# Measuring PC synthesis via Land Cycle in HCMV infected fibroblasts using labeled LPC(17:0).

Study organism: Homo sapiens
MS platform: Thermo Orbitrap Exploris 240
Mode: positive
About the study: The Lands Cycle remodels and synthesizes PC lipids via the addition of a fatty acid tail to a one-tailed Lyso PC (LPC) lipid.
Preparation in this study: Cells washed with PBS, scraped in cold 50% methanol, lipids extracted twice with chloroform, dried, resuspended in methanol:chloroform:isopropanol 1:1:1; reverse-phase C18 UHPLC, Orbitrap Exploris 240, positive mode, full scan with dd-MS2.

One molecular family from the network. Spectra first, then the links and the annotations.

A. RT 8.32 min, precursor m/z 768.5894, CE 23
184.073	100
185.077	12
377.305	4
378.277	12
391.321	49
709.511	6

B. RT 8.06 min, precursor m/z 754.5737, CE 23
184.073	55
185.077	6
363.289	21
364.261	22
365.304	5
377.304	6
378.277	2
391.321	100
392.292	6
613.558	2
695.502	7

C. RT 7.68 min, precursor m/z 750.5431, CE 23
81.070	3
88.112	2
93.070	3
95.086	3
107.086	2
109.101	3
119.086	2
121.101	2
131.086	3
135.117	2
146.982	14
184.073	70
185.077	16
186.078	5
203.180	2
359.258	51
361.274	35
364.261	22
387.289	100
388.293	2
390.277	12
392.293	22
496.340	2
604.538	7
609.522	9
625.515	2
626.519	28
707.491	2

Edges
B to A: +14.016, +CH2
C to B: +4.031, +H4

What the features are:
A: Main product ions: 391.321 C25H43O3+, 378.277 C19H41NO4P+, 184.073 C5H15NO4P+. Lipid: PC O-36:4 (C44H82NO7P, [M+H]+).
B: Fragments: 391.321 C25H43O3+, 364.261 C18H39NO4P+, 184.073 C5H15NO4P+. Composition C43H81NO7P+; not identified further. Likely class: Glycerophospholipids.
C: Composition C43H77NO7P+; not identified further. Likely class: Glycerophospholipids.
